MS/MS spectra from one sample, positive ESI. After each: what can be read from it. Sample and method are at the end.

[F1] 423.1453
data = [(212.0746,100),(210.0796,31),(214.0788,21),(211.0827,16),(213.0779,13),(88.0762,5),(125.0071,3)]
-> No annotation. Elutes at 82 s.

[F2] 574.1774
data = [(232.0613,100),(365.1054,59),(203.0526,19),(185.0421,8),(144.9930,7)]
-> No annotation. Elutes at 84 s.

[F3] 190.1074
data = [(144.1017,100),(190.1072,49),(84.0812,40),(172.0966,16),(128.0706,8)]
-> Ion formula C8H16NO4+; adduct and structure open. Class: Carboxylic acids and derivatives. Elutes at 84 s.
Peaks:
m/z 84.0812 C5H10N+
m/z 128.0706 C6H10NO2+ (loss of C2H6O2)
m/z 144.1017 C7H14NO2+ (loss of CH2O2)
m/z 172.0966 C8H14NO3+ (loss of H2O)
m/z 190.1072 C8H16NO4+ (precursor)

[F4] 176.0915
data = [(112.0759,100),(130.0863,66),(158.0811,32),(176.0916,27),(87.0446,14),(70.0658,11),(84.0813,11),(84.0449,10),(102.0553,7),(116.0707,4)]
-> C7H13NO4, [M+H]+, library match (level 2). SMILES CCNC(CCC(=O)O)C(=O)O Alternative with the same formula: CC(NCCCC(=O)O)C(=O)O. Elutes at 85 s.
Peaks:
m/z 84.0449 C4H6NO+ (loss of C3H8O3)
m/z 84.0813 C5H10N+ (loss of C2H4O4)
m/z 112.0759 C6H10NO+ (loss of CH2O2 + H2O)
m/z 130.0863 C6H12NO2+ (loss of CH2O2)
m/z 158.0811 C7H12NO3+ (loss of H2O)
m/z 176.0916 C7H14NO4+ (precursor)

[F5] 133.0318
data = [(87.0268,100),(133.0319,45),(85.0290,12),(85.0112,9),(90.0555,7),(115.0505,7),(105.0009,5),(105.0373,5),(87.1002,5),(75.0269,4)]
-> C5H9O2S+; most likely C5H8O2S as [M+H]+. No structure assigned. Elutes at 87 s.
Peaks:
m/z 75.0269 C3H7S+ (loss of C2H2O2)
m/z 85.0112 C4H5S+ (loss of CH4O2)
m/z 85.0290 C4H5O2+ (loss of CH4S)
m/z 87.0268 C4H7S+ (loss of CH2O2)
m/z 105.0009 C3H5O2S+ (loss of C2H4)
m/z 105.0373 C4H9OS+ (loss of CO)
m/z 133.0319 C5H9O2S+ (precursor)
Possible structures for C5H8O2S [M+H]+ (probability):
3-methylsulfanyloxolan-2-one, CSC1CCOC1=O (0.49)
C=CCOC(=O)SC (in silico) (0.04)
other (0.47)

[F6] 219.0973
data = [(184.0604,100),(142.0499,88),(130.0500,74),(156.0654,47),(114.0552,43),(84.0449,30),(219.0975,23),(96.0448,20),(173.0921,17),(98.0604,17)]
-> C8H15N2O5+; most likely C8H14N2O5 as [M+H]+. No structure assigned. Class: Carboxylic acids and derivatives. Elutes at 90 s.
Peaks:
m/z 84.0449 C4H6NO+
m/z 96.0448 C5H6NO+
m/z 98.0604 C5H8NO+
m/z 114.0552 C5H8NO2+
m/z 130.0500 C5H8NO3+ (loss of C3H7NO2)
m/z 142.0499 C6H8NO3+ (loss of C2H7NO2)
m/z 156.0654 C7H10NO3+ (loss of CH5NO2)
m/z 173.0921 C7H13N2O3+ (loss of CH2O2)
m/z 184.0604 C8H10NO4+ (loss of H2O + NH3)
m/z 219.0975 C8H15N2O5+ (precursor)

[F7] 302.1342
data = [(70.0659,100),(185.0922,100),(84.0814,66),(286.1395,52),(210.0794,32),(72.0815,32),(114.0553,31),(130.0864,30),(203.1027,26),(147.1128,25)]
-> C12H20N3O6+; most likely C12H19N3O6 as [M+H]+. No structure assigned. Elutes at 92 s.
Peaks:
m/z 70.0659 C4H8N+
m/z 72.0815 C4H10N+
m/z 84.0814 C5H10N+
m/z 114.0553 C5H8NO2+
m/z 130.0864 C6H12NO2+
m/z 147.1128 C6H15N2O2+
m/z 185.0922 C8H13N2O3+
m/z 203.1027 C8H15N2O4+ (loss of C4H5NO2)

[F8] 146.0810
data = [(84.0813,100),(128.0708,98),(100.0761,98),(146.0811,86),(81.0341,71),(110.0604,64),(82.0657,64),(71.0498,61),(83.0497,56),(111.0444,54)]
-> C6H12NO3+; most likely C6H11NO3 as [M+H]+. No structure assigned. Elutes at 93 s.
Peaks:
m/z 71.0498 C4H7O+ (loss of C2H5NO2)
m/z 81.0341 C5H5O+ (loss of CH7NO2)
m/z 82.0657 C5H8N+ (loss of CH2O2 + H2O)
m/z 83.0497 C5H7O+ (loss of CH5NO2)
m/z 84.0813 C5H10N+ (loss of CH2O3)
m/z 100.0761 C5H10NO+ (loss of CH2O2)
m/z 110.0604 C6H8NO+ (loss of 2 H2O)
m/z 111.0444 C6H7O2+ (loss of H2O + NH3)
m/z 128.0708 C6H10NO2+ (loss of H2O)
m/z 146.0811 C6H12NO3+ (precursor)

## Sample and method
Source: Streptomyces clavuligerus
MS platform: Q Exactive
Study design: Streptomyces species, including clavulanic acid producers, were grown on solid media and extracted with methanol (M) or PBS. Extracts were compared by untargeted LC-MS/MS to link metabolites to biosynthetic gene clusters. Runs include overexpression and knockout strains versus wild type, several media, environmental samples, media controls and blanks.
Extract: methanol
Genotype: nocE overexpression
Dataset: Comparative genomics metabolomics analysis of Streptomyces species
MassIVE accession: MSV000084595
